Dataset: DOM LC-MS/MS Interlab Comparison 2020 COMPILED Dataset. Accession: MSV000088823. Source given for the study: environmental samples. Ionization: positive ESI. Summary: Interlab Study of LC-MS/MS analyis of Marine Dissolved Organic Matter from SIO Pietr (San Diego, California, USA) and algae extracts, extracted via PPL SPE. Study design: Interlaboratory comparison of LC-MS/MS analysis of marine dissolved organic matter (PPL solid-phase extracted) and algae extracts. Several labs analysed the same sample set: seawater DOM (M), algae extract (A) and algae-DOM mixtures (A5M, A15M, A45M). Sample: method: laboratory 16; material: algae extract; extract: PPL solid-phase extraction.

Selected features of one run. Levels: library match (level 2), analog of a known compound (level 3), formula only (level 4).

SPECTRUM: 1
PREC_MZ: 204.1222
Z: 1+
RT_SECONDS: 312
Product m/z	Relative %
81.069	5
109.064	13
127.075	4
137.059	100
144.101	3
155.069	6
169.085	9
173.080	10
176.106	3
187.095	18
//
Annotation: C9H18NO4+; most likely C9H14O4 as [M+NH4]+. No structure assigned. (p = 0.97).
Structure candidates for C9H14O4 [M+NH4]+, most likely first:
- COC(=O)C12CCC(C)(O1)C(O)C2, p=9%
- methyl 4-(5-oxooxolan-2-yl)butanoate, COC(=O)CCCC1CCC(=O)O1, p=6%
- other, p=85%
Annotated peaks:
- m/z 81.069 C6H9+
- m/z 109.064 C7H9O+ loss of C2H9NO3
- m/z 137.059 C8H9O2+ loss of CH9NO2
- m/z 155.069 C8H11O3+ loss of CH7NO
- m/z 169.085 C9H13O3+ loss of H2O + NH3
- m/z 173.080 C8H13O4+ loss of CH5N
- m/z 187.095 C9H15O4+ loss of NH3

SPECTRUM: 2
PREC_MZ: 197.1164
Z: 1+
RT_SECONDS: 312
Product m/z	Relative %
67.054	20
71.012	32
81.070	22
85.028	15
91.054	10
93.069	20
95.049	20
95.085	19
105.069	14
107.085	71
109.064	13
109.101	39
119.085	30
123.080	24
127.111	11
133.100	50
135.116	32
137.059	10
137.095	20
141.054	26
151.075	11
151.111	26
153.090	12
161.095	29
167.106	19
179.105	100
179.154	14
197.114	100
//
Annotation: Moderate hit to Loliolide, CC1(C)CC(O)CC2(C)OC(=O)C=C12; C11H16O3 as [M+H]+. The formula is firmer than the structure.
Annotated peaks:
- m/z 81.070 C6H9+
- m/z 91.054 C7H7+
- m/z 93.069 C7H9+
- m/z 95.049 C6H7O+
- m/z 95.085 C7H11+
- m/z 105.069 C8H9+ loss of C3H8O3
- m/z 107.085 C8H11+ loss of C3H6O3
- m/z 109.064 C7H9O+ loss of C4H8O2
- m/z 109.101 C8H13+ loss of C3H4O3
- m/z 119.085 C9H11+ loss of C2H6O3
- m/z 123.080 C8H11O+ loss of C3H6O2
- m/z 133.100 C10H13+ loss of CH2O2 + H2O
- m/z 135.116 C10H15+ loss of CH2O3
- m/z 137.059 C8H9O2+ loss of C3H8O
- m/z 137.095 C9H13O+ loss of C2H4O2
- m/z 151.075 C9H11O2+ loss of C2H6O
- m/z 151.111 C10H15O+ loss of CH2O2
- m/z 161.095 C11H13O+ loss of 2 H2O
- m/z 179.105 C11H15O2+ loss of H2O

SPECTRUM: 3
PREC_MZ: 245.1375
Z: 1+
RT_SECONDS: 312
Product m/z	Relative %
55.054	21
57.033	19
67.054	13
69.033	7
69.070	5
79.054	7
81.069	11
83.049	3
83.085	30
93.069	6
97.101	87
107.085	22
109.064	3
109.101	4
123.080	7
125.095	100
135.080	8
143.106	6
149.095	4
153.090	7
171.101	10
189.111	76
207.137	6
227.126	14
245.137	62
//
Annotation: Level 3: related to the [M+H]+ ion of Diethyl 2-methyl-3-oxosuccinate, CCOC(=O)C(=O)C(C)C(=O)OCC, with +C3H6 (+42.0470 Da). Likely C12H20O5, observed as [M+H]+. The link is tentative.
Annotated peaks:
- m/z 55.054 C4H7+
- m/z 57.033 C3H5O+
- m/z 67.054 C5H7+
- m/z 69.033 C4H5O+
- m/z 69.070 C5H9+
- m/z 79.054 C6H7+
- m/z 81.069 C6H9+
- m/z 83.085 C6H11+
- m/z 93.069 C7H9+
- m/z 97.101 C7H13+
- m/z 107.085 C8H11+
- m/z 109.101 C8H13+
- m/z 125.095 C8H13O+
- m/z 135.080 C9H11O+
- m/z 153.090 C9H13O2+ loss of C3H8O3
- m/z 171.101 C9H15O3+ loss of C3H6O2
- m/z 189.111 C9H17O4+ loss of C3H4O
- m/z 245.137 C12H21O5+ precursor

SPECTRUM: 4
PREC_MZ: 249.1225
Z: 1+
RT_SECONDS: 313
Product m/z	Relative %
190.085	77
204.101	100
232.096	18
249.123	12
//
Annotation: C13H17N2O3+; most likely C13H16N2O3 as [M+H]+. No structure assigned. (p = 0.93).
Structure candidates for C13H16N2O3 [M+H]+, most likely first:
- 2-(5-methoxy-1,3-dimethyl-2-oxoindol-3-yl)acetamide, COc1ccc2c(c1)C(C)(CC(N)=O)C(=O)N2C, p=30%
- other, p=70%
Annotated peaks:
- m/z 190.085 C11H12NO2+ loss of C2H5NO
- m/z 204.101 C12H14NO2+ loss of CH3NO
- m/z 232.096 C13H14NO3+ loss of NH3
- m/z 249.123 C13H17N2O3+ precursor

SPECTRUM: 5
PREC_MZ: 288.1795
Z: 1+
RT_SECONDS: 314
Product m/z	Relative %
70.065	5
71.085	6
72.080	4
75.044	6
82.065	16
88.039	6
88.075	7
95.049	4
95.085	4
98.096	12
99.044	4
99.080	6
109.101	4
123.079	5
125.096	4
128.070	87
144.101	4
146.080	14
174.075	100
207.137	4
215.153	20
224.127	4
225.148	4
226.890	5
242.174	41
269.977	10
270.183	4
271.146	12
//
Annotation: C14H26NO5+; most likely C14H25NO5 as [M+H]+. No structure assigned. (p = 0.94).
Annotated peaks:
- m/z 70.065 C4H8N+
- m/z 71.085 C5H11+
- m/z 75.044 C3H7O2+
- m/z 82.065 C5H8N+
- m/z 88.039 C3H6NO2+
- m/z 88.075 C4H10NO+
- m/z 95.085 C7H11+
- m/z 98.096 C6H12N+
- m/z 99.080 C6H11O+
- m/z 123.079 C8H11O+
- m/z 128.070 C6H10NO2+
- m/z 146.080 C6H12NO3+
- m/z 174.075 C7H12NO4+
- m/z 207.137 C13H19O2+ loss of CH7NO3
- m/z 224.127 C12H18NO3+ loss of C2H8O2
- m/z 242.174 C13H24NO3+ loss of CH2O2

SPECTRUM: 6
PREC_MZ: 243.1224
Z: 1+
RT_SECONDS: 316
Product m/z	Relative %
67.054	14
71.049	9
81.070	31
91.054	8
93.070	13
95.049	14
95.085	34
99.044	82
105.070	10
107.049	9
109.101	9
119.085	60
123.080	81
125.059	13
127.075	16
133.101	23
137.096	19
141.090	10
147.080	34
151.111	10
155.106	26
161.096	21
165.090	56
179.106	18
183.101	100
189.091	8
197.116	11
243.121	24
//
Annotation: C12H19O5+; most likely C12H18O5 as [M+H]+. No structure assigned. (p = 0.86).
Annotated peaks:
- m/z 67.054 C5H7+
- m/z 71.049 C4H7O+
- m/z 81.070 C6H9+
- m/z 91.054 C7H7+
- m/z 93.070 C7H9+
- m/z 95.049 C6H7O+
- m/z 95.085 C7H11+
- m/z 99.044 C5H7O2+
- m/z 105.070 C8H9+
- m/z 107.049 C7H7O+
- m/z 109.101 C8H13+
- m/z 119.085 C9H11+
- m/z 123.080 C8H11O+
- m/z 125.059 C7H9O2+
- m/z 127.075 C7H11O2+
- m/z 133.101 C10H13+
- m/z 137.096 C9H13O+
- m/z 141.090 C8H13O2+
- m/z 147.080 C10H11O+ loss of C2H8O4
- m/z 151.111 C10H15O+ loss of C2H4O4
- m/z 155.106 C9H15O2+ loss of C3H4O3
- m/z 161.096 C11H13O+ loss of CH6O4
- m/z 165.090 C10H13O2+ loss of C2H6O3
- m/z 179.106 C11H15O2+ loss of CH2O2 + H2O
- m/z 183.101 C10H15O3+ loss of C2H4O2
- m/z 189.091 C12H13O2+ loss of 3 H2O
- m/z 197.116 C11H17O3+ loss of CH2O2
- m/z 243.121 C12H19O5+ precursor

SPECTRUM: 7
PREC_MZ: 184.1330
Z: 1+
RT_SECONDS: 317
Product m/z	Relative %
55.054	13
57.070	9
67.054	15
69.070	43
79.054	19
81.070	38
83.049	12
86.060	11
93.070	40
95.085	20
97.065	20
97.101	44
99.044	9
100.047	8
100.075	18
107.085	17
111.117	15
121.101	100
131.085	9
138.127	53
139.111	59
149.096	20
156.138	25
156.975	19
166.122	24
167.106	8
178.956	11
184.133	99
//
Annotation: Composition C10H18NO2+; not identified further. (p = 1.00).
Annotated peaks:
- m/z 55.054 C4H7+
- m/z 57.070 C4H9+
- m/z 67.054 C5H7+
- m/z 69.070 C5H9+
- m/z 79.054 C6H7+
- m/z 81.070 C6H9+
- m/z 83.049 C5H7O+
- m/z 86.060 C4H8NO+ loss of C6H10O
- m/z 93.070 C7H9+ loss of C3H9NO2
- m/z 95.085 C7H11+ loss of C3H7NO2
- m/z 97.065 C6H9O+ loss of C4H9NO
- m/z 97.101 C7H13+ loss of C3H5NO2
- m/z 99.044 C5H7O2+ loss of C5H11N
- m/z 100.075 C5H10NO+ loss of C5H8O
- m/z 107.085 C8H11+ loss of C2H7NO2
- m/z 111.117 C8H15+ loss of C2H3NO2
- m/z 121.101 C9H13+ loss of CH5NO2
- m/z 131.085 C10H11+ loss of 2 H2O + NH3
- m/z 138.127 C9H16N+ loss of CH2O2
- m/z 139.111 C9H15O+ loss of CH3NO
- m/z 149.096 C10H13O+ loss of H2O + NH3
- m/z 156.138 C9H18NO+ loss of CO
- m/z 166.122 C10H16NO+ loss of H2O
- m/z 167.106 C10H15O2+ loss of NH3
- m/z 184.133 C10H18NO2+ precursor

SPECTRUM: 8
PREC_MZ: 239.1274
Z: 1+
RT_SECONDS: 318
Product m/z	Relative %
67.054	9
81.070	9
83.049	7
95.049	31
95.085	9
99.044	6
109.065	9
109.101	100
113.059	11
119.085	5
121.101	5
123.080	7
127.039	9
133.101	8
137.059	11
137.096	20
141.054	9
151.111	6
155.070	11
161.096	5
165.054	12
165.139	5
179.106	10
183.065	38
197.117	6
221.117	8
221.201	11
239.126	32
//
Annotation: Composition C13H19O4+; not identified further. (p = 0.98).
Annotated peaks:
- m/z 67.054 C5H7+
- m/z 81.070 C6H9+
- m/z 83.049 C5H7O+
- m/z 95.049 C6H7O+
- m/z 95.085 C7H11+
- m/z 99.044 C5H7O2+
- m/z 109.065 C7H9O+
- m/z 109.101 C8H13+
- m/z 113.059 C6H9O2+
- m/z 119.085 C9H11+
- m/z 121.101 C9H13+
- m/z 123.080 C8H11O+
- m/z 127.039 C6H7O3+
- m/z 133.101 C10H13+
- m/z 137.059 C8H9O2+
- m/z 137.096 C9H13O+
- m/z 141.054 C7H9O3+ loss of C6H10O
- m/z 151.111 C10H15O+ loss of C3H4O3
- m/z 155.070 C8H11O3+ loss of C5H8O
- m/z 161.096 C11H13O+ loss of C2H6O3
- m/z 165.054 C9H9O3+ loss of C4H10O
- m/z 179.106 C11H15O2+ loss of C2H4O2
- m/z 183.065 C9H11O4+ loss of C4H8
- m/z 197.117 C11H17O3+ loss of C2H2O
- m/z 221.117 C13H17O3+ loss of H2O
- m/z 239.126 C13H19O4+ precursor

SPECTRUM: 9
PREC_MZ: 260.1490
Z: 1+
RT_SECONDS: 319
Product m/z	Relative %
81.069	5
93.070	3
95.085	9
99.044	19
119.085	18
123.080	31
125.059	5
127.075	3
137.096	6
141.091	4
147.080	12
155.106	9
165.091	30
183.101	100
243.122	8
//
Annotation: Composition C12H22NO5+; not identified further. (p = 1.00).
Annotated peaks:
- m/z 81.069 C6H9+
- m/z 95.085 C7H11+
- m/z 99.044 C5H7O2+
- m/z 119.085 C9H11+
- m/z 123.080 C8H11O+
- m/z 125.059 C7H9O2+
- m/z 137.096 C9H13O+
- m/z 141.091 C8H13O2+
- m/z 147.080 C10H11O+
- m/z 155.106 C9H15O2+
- m/z 165.091 C10H13O2+ loss of C2H9NO3
- m/z 183.101 C10H15O3+ loss of C2H7NO2
- m/z 243.122 C12H19O5+ loss of NH3

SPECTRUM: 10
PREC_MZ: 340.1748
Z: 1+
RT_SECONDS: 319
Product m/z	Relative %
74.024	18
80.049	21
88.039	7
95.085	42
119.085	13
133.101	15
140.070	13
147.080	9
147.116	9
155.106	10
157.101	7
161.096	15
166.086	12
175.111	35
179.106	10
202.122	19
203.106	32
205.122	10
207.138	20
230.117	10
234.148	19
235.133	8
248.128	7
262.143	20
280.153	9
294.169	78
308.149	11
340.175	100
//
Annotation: C17H26NO6+; most likely C17H25NO6 as [M+H]+. No structure assigned. Class: Carboxylic acids and derivatives. (p = 0.97).
Annotated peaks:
- m/z 74.024 C2H4NO2+
- m/z 80.049 C5H6N+
- m/z 88.039 C3H6NO2+
- m/z 95.085 C7H11+
- m/z 119.085 C9H11+
- m/z 133.101 C10H13+
- m/z 140.070 C7H10NO2+
- m/z 147.080 C10H11O+
- m/z 147.116 C11H15+
- m/z 155.106 C9H15O2+
- m/z 157.101 C12H13+
- m/z 161.096 C11H13O+
- m/z 166.086 C9H12NO2+
- m/z 175.111 C12H15O+
- m/z 179.106 C11H15O2+
- m/z 202.122 C13H16NO+
- m/z 203.106 C13H15O2+
- m/z 205.122 C13H17O2+
- m/z 207.138 C13H19O2+
- m/z 230.117 C14H16NO2+
- m/z 234.148 C14H20NO2+
- m/z 235.133 C14H19O3+
- m/z 248.128 C14H18NO3+ loss of C3H8O3
- m/z 262.143 C15H20NO3+ loss of C2H6O3
- m/z 280.153 C15H22NO4+ loss of C2H4O2
- m/z 294.169 C16H24NO4+ loss of CH2O2
- m/z 308.149 C16H22NO5+ loss of CH4O
- m/z 340.175 C17H26NO6+ precursor

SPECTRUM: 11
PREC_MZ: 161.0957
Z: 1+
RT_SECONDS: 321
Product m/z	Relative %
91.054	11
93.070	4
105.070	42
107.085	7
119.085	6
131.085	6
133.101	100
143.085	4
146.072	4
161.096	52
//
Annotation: Composition C11H13O+; not identified further. Possibly formed in the source. (p = 1.00).
Annotated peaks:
- m/z 91.054 C7H7+ loss of C4H6O
- m/z 105.070 C8H9+ loss of C3H4O
- m/z 107.085 C8H11+ loss of C3H2O
- m/z 119.085 C9H11+ loss of C2H2O
- m/z 131.085 C10H11+ loss of CH2O
- m/z 133.101 C10H13+ loss of CO
- m/z 143.085 C11H11+ loss of H2O
- m/z 161.096 C11H13O+ precursor

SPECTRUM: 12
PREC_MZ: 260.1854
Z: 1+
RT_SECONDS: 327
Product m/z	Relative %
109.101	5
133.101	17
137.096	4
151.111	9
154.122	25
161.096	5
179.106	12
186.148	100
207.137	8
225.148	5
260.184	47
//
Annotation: Composition C13H26NO4+; not identified further. (p = 0.92).
Annotated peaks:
- m/z 109.101 C8H13+
- m/z 133.101 C10H13+
- m/z 137.096 C9H13O+
- m/z 151.111 C10H15O+
- m/z 154.122 C9H16NO+
- m/z 161.096 C11H13O+ loss of C2H13NO3
- m/z 179.106 C11H15O2+ loss of C2H11NO2
- m/z 186.148 C10H20NO2+ loss of C3H6O2
- m/z 207.137 C13H19O2+ loss of 2 H2O + NH3
- m/z 225.148 C13H21O3+ loss of H2O + NH3
- m/z 260.184 C13H26NO4+ precursor

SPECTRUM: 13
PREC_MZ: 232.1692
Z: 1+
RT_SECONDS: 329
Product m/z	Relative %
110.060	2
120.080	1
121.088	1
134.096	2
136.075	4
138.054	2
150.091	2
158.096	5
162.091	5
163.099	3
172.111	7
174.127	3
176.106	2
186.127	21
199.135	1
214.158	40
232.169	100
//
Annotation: C15H22NO+; most likely C15H21NO as [M+H]+. No structure assigned. (p = 0.92).
Annotated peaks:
- m/z 110.060 C6H8NO+
- m/z 134.096 C9H12N+ loss of C6H10O
- m/z 136.075 C8H10NO+ loss of C7H12
- m/z 150.091 C9H12NO+ loss of C6H10
- m/z 158.096 C11H12N+ loss of C4H10O
- m/z 162.091 C10H12NO+ loss of C5H10
- m/z 172.111 C12H14N+ loss of C3H8O
- m/z 174.127 C12H16N+ loss of C3H6O
- m/z 176.106 C11H14NO+ loss of C4H8
- m/z 186.127 C13H16N+ loss of C2H6O
- m/z 214.158 C15H20N+ loss of H2O
- m/z 232.169 C15H22NO+ precursor

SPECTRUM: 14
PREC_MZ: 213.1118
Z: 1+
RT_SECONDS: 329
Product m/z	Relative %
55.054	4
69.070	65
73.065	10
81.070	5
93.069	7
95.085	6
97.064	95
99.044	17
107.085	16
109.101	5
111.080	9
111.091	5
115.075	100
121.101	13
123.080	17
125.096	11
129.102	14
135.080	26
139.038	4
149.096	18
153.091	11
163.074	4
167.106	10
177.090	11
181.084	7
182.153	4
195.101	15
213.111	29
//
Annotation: The ion is best explained as C11H17O4+.
Annotated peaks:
- m/z 69.070 C5H9+
- m/z 73.065 C4H9O+
- m/z 81.070 C6H9+
- m/z 93.069 C7H9+
- m/z 95.085 C7H11+
- m/z 97.064 C6H9O+
- m/z 99.044 C5H7O2+
- m/z 107.085 C8H11+
- m/z 109.101 C8H13+
- m/z 111.080 C7H11O+
- m/z 115.075 C6H11O2+ loss of C5H6O2
- m/z 121.101 C9H13+ loss of C2H4O4
- m/z 123.080 C8H11O+ loss of C3H6O3
- m/z 125.096 C8H13O+ loss of C3H4O3
- m/z 135.080 C9H11O+ loss of C2H6O3
- m/z 139.038 C7H7O3+ loss of C4H10O
- m/z 149.096 C10H13O+ loss of CH2O2 + H2O
- m/z 153.091 C9H13O2+ loss of C2H4O2
- m/z 163.074 C10H11O2+ loss of CH6O2
- m/z 167.106 C10H15O2+ loss of CH2O2
- m/z 177.090 C11H13O2+ loss of 2 H2O
- m/z 195.101 C11H15O3+ loss of H2O
- m/z 213.111 C11H17O4+ precursor

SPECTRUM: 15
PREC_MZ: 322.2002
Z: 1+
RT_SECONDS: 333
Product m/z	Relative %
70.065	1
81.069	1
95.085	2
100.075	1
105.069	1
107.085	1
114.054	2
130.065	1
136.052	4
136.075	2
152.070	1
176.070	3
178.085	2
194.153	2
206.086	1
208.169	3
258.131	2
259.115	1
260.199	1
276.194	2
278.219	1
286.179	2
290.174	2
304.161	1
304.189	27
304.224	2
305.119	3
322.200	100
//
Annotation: Best ion formula, uncertain: C18H28NO4+. Another ion of the same compound would help confirm this. (p = 0.78).
Annotated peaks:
- m/z 95.085 C7H11+
- m/z 100.075 C5H10NO+
- m/z 114.054 C5H8NO2+
- m/z 136.052 C8H8O2+•
- m/z 136.075 C8H10NO+
- m/z 176.070 C10H10NO2+
- m/z 178.085 C10H12NO2+
- m/z 194.153 C12H20NO+
- m/z 208.169 C13H22NO+
- m/z 276.194 C17H26NO2+ loss of CH2O2
- m/z 286.179 C18H24NO2+ loss of 2 H2O
- m/z 290.174 C17H24NO3+ loss of CH4O
- m/z 304.189 C18H26NO3+ loss of H2O
- m/z 322.200 C18H28NO4+ precursor

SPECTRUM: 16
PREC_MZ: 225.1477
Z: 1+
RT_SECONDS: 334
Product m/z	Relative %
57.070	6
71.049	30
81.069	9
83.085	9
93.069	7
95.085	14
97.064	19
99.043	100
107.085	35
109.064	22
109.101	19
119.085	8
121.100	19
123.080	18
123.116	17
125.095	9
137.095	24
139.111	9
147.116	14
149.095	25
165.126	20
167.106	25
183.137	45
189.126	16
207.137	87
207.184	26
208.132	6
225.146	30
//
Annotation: Composition C13H21O3+; not identified further. (p = 1.00).
Annotated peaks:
- m/z 57.070 C4H9+
- m/z 71.049 C4H7O+
- m/z 81.069 C6H9+
- m/z 83.085 C6H11+
- m/z 93.069 C7H9+
- m/z 95.085 C7H11+
- m/z 97.064 C6H9O+
- m/z 99.043 C5H7O2+
- m/z 107.085 C8H11+
- m/z 109.064 C7H9O+
- m/z 109.101 C8H13+
- m/z 119.085 C9H11+
- m/z 121.100 C9H13+
- m/z 123.080 C8H11O+
- m/z 123.116 C9H15+
- m/z 125.095 C8H13O+
- m/z 137.095 C9H13O+ loss of C4H8O2
- m/z 139.111 C9H15O+ loss of C4H6O2
- m/z 147.116 C11H15+ loss of C2H6O3
- m/z 149.095 C10H13O+ loss of C3H8O2
- m/z 165.126 C11H17O+ loss of C2H4O2
- m/z 167.106 C10H15O2+ loss of C3H6O
- m/z 183.137 C11H19O2+ loss of C2H2O
- m/z 189.126 C13H17O+ loss of 2 H2O
- m/z 207.137 C13H19O2+ loss of H2O
- m/z 225.146 C13H21O3+ precursor

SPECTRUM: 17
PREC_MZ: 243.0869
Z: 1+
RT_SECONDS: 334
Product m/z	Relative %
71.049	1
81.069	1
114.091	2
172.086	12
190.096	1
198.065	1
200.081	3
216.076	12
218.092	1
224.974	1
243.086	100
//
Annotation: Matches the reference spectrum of lumichrome. Formula C12H10N4O2, ion [M+H]+, structure Cc1cc2nc3nc(O)nc(O)c3nc2cc1C.
Annotated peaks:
- m/z 172.086 C10H10N3+ loss of C2HNO2
- m/z 198.065 C11H8N3O+ loss of CH3NO
- m/z 200.081 C11H10N3O+ loss of HNCO
- m/z 216.076 C11H10N3O2+ loss of HCN
- m/z 243.086 C12H11N4O2+ precursor

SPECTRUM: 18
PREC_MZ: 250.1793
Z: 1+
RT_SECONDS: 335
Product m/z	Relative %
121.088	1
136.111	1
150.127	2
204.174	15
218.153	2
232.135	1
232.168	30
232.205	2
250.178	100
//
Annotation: C15H24NO2+; most likely C15H23NO2 as [M+H]+. No structure assigned. (p = 0.97).
Annotated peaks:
- m/z 136.111 C9H14N+
- m/z 150.127 C10H16N+
- m/z 204.174 C14H22N+ loss of CH2O2
- m/z 218.153 C14H20NO+ loss of CH4O
- m/z 232.168 C15H22NO+ loss of H2O
- m/z 250.178 C15H24NO2+ precursor

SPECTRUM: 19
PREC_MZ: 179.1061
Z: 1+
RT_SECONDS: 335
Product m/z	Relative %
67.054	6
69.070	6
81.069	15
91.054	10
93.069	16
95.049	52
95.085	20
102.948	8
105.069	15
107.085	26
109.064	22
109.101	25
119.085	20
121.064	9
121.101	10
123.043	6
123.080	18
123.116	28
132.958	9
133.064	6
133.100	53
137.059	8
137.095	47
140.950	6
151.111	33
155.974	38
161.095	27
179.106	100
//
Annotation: Composition C11H15O2+; not identified further. (p = 1.00).
Annotated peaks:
- m/z 67.054 C5H7+
- m/z 69.070 C5H9+
- m/z 81.069 C6H9+ loss of C5H6O2
- m/z 91.054 C7H7+ loss of C4H8O2
- m/z 93.069 C7H9+ loss of C4H6O2
- m/z 95.049 C6H7O+ loss of C5H8O
- m/z 95.085 C7H11+ loss of C4H4O2
- m/z 105.069 C8H9+ loss of C3H6O2
- m/z 107.085 C8H11+ loss of C3H4O2
- m/z 109.064 C7H9O+ loss of C4H6O
- m/z 109.101 C8H13+ loss of C3H2O2
- m/z 119.085 C9H11+ loss of C2H4O2
- m/z 121.064 C8H9O+ loss of C3H6O
- m/z 121.101 C9H13+ loss of C2H2O2
- m/z 123.043 C7H7O2+ loss of C4H8
- m/z 123.080 C8H11O+ loss of C3H4O
- m/z 123.116 C9H15+ loss of C2O2
- m/z 133.064 C9H9O+ loss of C2H6O
- m/z 133.100 C10H13+ loss of CH2O2
- m/z 137.059 C8H9O2+ loss of C3H6
- m/z 137.095 C9H13O+ loss of C2H2O
- m/z 151.111 C10H15O+ loss of CO
- m/z 161.095 C11H13O+ loss of H2O
- m/z 179.106 C11H15O2+ precursor

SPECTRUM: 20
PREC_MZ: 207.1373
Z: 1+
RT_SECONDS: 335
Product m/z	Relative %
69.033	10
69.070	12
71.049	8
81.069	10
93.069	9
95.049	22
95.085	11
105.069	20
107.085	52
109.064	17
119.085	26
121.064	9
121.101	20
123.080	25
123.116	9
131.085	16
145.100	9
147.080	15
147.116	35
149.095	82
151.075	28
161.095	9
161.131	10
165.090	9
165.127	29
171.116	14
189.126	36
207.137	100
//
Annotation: Composition C13H19O2+; not identified further. (p = 1.00) Co-elutes with 16, which gives this ion as a fragment: possibly formed in the source.
Annotated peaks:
- m/z 69.033 C4H5O+
- m/z 69.070 C5H9+
- m/z 71.049 C4H7O+
- m/z 81.069 C6H9+
- m/z 93.069 C7H9+
- m/z 95.049 C6H7O+
- m/z 95.085 C7H11+
- m/z 105.069 C8H9+
- m/z 107.085 C8H11+
- m/z 109.064 C7H9O+ loss of C6H10O
- m/z 119.085 C9H11+ loss of C4H8O2
- m/z 121.064 C8H9O+ loss of C5H10O
- m/z 121.101 C9H13+ loss of C4H6O2
- m/z 123.080 C8H11O+ loss of C5H8O
- m/z 123.116 C9H15+ loss of C4H4O2
- m/z 131.085 C10H11+ loss of C3H8O2
- m/z 145.100 C11H13+ loss of C2H6O2
- m/z 147.080 C10H11O+ loss of C3H8O
- m/z 147.116 C11H15+ loss of C2H4O2
- m/z 149.095 C10H13O+ loss of C3H6O
- m/z 151.075 C9H11O2+ loss of C4H8
- m/z 161.095 C11H13O+ loss of C2H6O
- m/z 161.131 C12H17+ loss of CH2O2
- m/z 165.090 C10H13O2+ loss of C3H6
- m/z 165.127 C11H17O+ loss of C2H2O
- m/z 171.116 C13H15+ loss of 2 H2O
- m/z 189.126 C13H17O+ loss of H2O
- m/z 207.137 C13H19O2+ precursor

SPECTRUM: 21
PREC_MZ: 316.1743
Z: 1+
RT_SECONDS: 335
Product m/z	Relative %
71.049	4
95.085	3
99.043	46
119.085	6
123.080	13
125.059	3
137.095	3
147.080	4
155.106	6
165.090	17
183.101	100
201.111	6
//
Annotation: C15H26NO6+; most likely C15H22O6 as [M+NH4]+. No structure assigned. (p = 0.99).
Annotated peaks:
- m/z 99.043 C5H7O2+
- m/z 119.085 C9H11+
- m/z 123.080 C8H11O+
- m/z 147.080 C10H11O+
- m/z 155.106 C9H15O2+
- m/z 165.090 C10H13O2+
- m/z 183.101 C10H15O3+
- m/z 201.111 C10H17O4+

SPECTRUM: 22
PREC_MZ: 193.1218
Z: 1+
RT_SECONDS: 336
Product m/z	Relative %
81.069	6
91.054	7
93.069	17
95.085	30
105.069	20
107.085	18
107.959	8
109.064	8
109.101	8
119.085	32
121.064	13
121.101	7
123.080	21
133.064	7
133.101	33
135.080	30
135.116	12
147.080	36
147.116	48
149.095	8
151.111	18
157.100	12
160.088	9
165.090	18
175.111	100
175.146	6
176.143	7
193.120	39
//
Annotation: Composition C12H17O2+; not identified further. (p = 1.00).
Annotated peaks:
- m/z 81.069 C6H9+
- m/z 91.054 C7H7+
- m/z 93.069 C7H9+
- m/z 95.085 C7H11+ loss of C5H6O2
- m/z 105.069 C8H9+ loss of C4H8O2
- m/z 107.085 C8H11+ loss of C4H6O2
- m/z 109.064 C7H9O+ loss of C5H8O
- m/z 109.101 C8H13+ loss of C4H4O2
- m/z 119.085 C9H11+ loss of C3H6O2
- m/z 121.064 C8H9O+ loss of C4H8O
- m/z 121.101 C9H13+ loss of C3H4O2
- m/z 123.080 C8H11O+ loss of C4H6O
- m/z 133.064 C9H9O+ loss of C3H8O
- m/z 133.101 C10H13+ loss of C2H4O2
- m/z 135.080 C9H11O+ loss of C3H6O
- m/z 135.116 C10H15+ loss of C2H2O2
- m/z 147.080 C10H11O+ loss of C2H6O
- m/z 147.116 C11H15+ loss of CH2O2
- m/z 149.095 C10H13O+ loss of C2H4O
- m/z 151.111 C10H15O+ loss of C2H2O
- m/z 157.100 C12H13+ loss of 2 H2O
- m/z 165.090 C10H13O2+ loss of C2H4
- m/z 175.111 C12H15O+ loss of H2O
- m/z 193.120 C12H17O2+ precursor
